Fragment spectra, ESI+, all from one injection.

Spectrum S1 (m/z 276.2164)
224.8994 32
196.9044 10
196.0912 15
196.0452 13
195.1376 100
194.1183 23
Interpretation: Unassigned.

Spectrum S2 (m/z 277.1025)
195.0864 6
168.0651 5 C8H10NO3+
148.0603 19 C5H10NO4+
130.0496 26 C5H8NO3+
102.0547 18 C4H8NO2+
85.0283 3 C4H5O2+
84.0443 100 C4H6NO+
56.0497 6 C3H6N+
Interpretation: [M+H]+ of C10H16N2O7. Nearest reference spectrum .gamma.-Glutamyl-L-glutamic Acid, NC(CCC(=O)NC(CCC(=O)O)C(=O)O)C(=O)O; the fit is partial, so an isomer is as likely.

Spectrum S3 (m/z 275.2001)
275.1993 25 C18H27O2+ (precursor)
217.1587 47 C15H21O+ (C3H6O lost)
161.0961 100 C11H13O+
133.1013 16 C10H13+
131.0855 12 C10H11+
128.0622 9
119.0854 21 C9H11+
117.0698 9 C9H9+
105.0698 48 C8H9+
95.0857 10 C7H11+
95.0490 15 C6H7O+
93.0700 17 C7H9+
91.0542 44 C7H7+
81.0698 22 C6H9+
79.0543 25 C6H7+
71.0856 14 C5H11+
67.0543 17 C5H7+
57.0701 10 C4H9+
Interpretation: Composition C18H27O2+; not identified further. (p = 1.00).

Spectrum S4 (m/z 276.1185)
196.0450 7
168.0643 3
147.0761 17 C5H11N2O3+
130.0496 69 C5H8NO3+
102.0547 4
101.0708 7 C4H9N2O+
84.0443 100 C4H6NO+
56.0497 4
Interpretation: Putatively gamma-Glutamylglutamine (C10H17N3O6, [M+H]+): NC(=O)CCC(NC(=O)CCC(N)C(=O)O)C(=O)O The spectrum does not separate it from Glu-Gln (N=C(O)CCC(N=C(O)C(N)CCC(=O)O)C(=O)O).

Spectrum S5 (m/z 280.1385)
262.1282 67 C11H20NO6+ (H2O lost)
244.1174 51 C11H18NO5+ (2 H2O lost)
216.1225 100 C10H18NO4+ (CH2O2 + H2O lost)
198.1119 20 C10H16NO3+ (CH6O4 lost)
195.9962 11
130.0861 29 C6H12NO2+
127.0387 20 C6H7O3+
118.0857 35 C5H12NO2+
114.0908 16 C6H12NO+
102.0911 12 C5H12NO+
97.0281 11 C5H5O2+
87.0314 23
86.0963 11 C5H12N+
85.0283 23 C4H5O2+
84.0807 71 C5H10N+
72.0807 97 C4H10N+
69.9910 18
69.0335 19 C4H5O+
Interpretation: Ion C11H22NO7+, likely [M+H]+ of C11H21NO7; structure open. (p = 0.93).
Candidates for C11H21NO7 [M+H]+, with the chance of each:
  CC(C)C(NC(C=O)C(O)C(O)C(O)CO)C(=O)O (0.14)
  N-(1-deoxy-fructopyranos-1-yl)-valine betaine, CC(C)C(NCC1(O)OCC(O)C(O)C1O)C(=O)O (0.10)
  CC(C)C(NCC(=O)C(O)C(O)C(O)CO)C(=O)O (0.07)
  N-(1-Deoxy-1-fructosyl)valine, CC(C)C(NCC1(O)OC(CO)C(O)C1O)C(=O)O (0.05)
  CC(C)C(NC1OC(CO)C(O)C(O)C1O)C(=O)O (0.04)
  other (0.60)

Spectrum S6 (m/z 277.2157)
277.2148 37 C18H29O2+ (precursor)
195.1743 36 C13H23O+ (C5H6O lost)
135.1168 29 C10H15+
123.0679 43
121.1014 54 C9H13+
119.0852 27 C9H11+
107.0855 49 C8H11+
105.0699 45 C8H9+
95.0856 61 C7H11+
95.0493 52 C6H7O+
93.0700 100 C7H9+
91.0543 66 C7H7+
81.0700 85 C6H9+
79.0543 89 C6H7+
69.0700 34 C5H9+
67.0544 100 C5H7+
57.0702 31 C4H9+
55.0545 26 C4H7+
Interpretation: Composition C18H29O2+; not identified further. (p = 1.00).

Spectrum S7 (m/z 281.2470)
123.1163 15 C9H15+
109.1011 41 C8H13+
107.0853 12 C8H11+
97.1012 29 C7H13+
95.0855 89 C7H11+
93.0699 18 C7H9+
85.1009 12
85.0648 13 C5H9O+
83.0855 47 C6H11+
81.0699 100 C6H9+
79.0540 25 C6H7+
71.0856 34 C5H11+
71.0491 15 C4H7O+
69.0700 69 C5H9+
68.9564 15
67.0544 78 C5H7+
57.0701 55 C4H9+
55.0546 50 C4H7+
Interpretation: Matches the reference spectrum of FA 18:2: C18H32O2, ion [M+H]+. Double-bond position and branching are not determined. (fatty acid).

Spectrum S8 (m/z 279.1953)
195.1743 18
195.1380 17
149.0236 78
121.1011 17 C9H13+
109.1013 29 C8H13+
107.0854 16 C8H11+
105.0699 15 C8H9+
95.0856 71 C7H11+
95.0492 15 C6H7O+
93.0701 32 C7H9+
91.0544 25 C7H7+
83.0856 17 C6H11+
81.0700 89 C6H9+
79.0542 39 C6H7+
69.0700 27 C5H9+
67.0545 100 C5H7+
57.0703 23 C4H9+
55.0546 27 C4H7+
Interpretation: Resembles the [M+H]+ spectrum of FA 18:4 (m/z 277.2162); the precursor differs by +O -CH2. Formula C17H26O3, [M+H]+. The link is tentative.

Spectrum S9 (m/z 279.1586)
149.0233 83 C8H5O3+
121.0283 8 C7H5O2+
109.1011 5 C8H13+
99.0440 4 C5H7O2+
95.0855 13 C7H11+
95.0491 100 C6H7O+
93.0698 5 C7H9+
83.0856 4
81.0698 14 C6H9+
81.0337 4
79.0543 5 C6H7+
71.0856 6 C5H11+
71.0492 4 C4H7O+
69.0700 5 C5H9+
67.0544 17 C5H7+
65.0388 7 C5H5+
57.0701 16 C4H9+
55.0546 4
Interpretation: Ion C16H23O4+, likely [M+H]+ of C16H22O4; structure open. (p = 1.00).
Candidates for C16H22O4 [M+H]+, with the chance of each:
  Dibutyl phthalate, CCCCOC(=O)c1ccccc1C(=O)OCCCC (0.48)
  Diisobutyl phthalate, CC(C)COC(=O)c1ccccc1C(=O)OCC(C)C (0.04)
  Dibutyl terephthalate, CCCCOC(=O)c1ccc(C(=O)OCCCC)cc1 (0.04)
  other (0.44)

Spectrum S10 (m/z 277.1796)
277.1815 46 C17H25O3+ (precursor)
235.1690 100 C15H23O2+ (C2H2O lost)
195.1744 12 C13H23O+ (C4H2O2 lost)
179.1069 34 C11H15O2+ (C6H10O lost)
145.1011 16 C11H13+
119.0854 13 C9H11+
105.0698 14 C8H9+
95.0857 18 C7H11+
95.0605 31
95.0490 22 C6H7O+
93.0699 21 C7H9+
91.0544 19 C7H7+
81.0699 24 C6H9+
79.0544 25 C6H7+
71.0857 16 C5H11+
67.0545 27 C5H7+
57.0703 72 C4H9+
55.0546 11 C4H7+
Interpretation: Composition C17H25O3+; not identified further. (p = 1.00).

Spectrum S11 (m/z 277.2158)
135.1167 39 C10H15+
121.1008 34 C9H13+
119.0854 25 C9H11+
109.1009 21 C8H13+
107.0855 47 C8H11+
105.0697 41 C8H9+
95.0855 71 C7H11+
95.0490 26 C6H7O+
93.0698 100 C7H9+
91.0542 50 C7H7+
81.0699 87 C6H9+
79.0542 94 C6H7+
71.0856 23 C5H11+
69.0700 38 C5H9+
67.0544 69 C5H7+
57.0701 27 C4H9+
56.9425 22
55.0545 33 C4H7+
Interpretation: Composition C18H29O2+; not identified further. (p = 1.00).

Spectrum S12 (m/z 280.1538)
280.1550 8 C15H22NO4+ (precursor)
91.0543 15 C7H7+ benzyl/tropylium
85.0285 100 C4H5O2+ acylcarnitine marker
60.0811 8 C3H10N+ protonated trimethylamine
Interpretation: [M]+, C15H22NO4, C[N+](C)(C)CC(CC(=O)O)OC(=O)Cc1ccccc1, Phenylacetyl-carnitine [level 2].
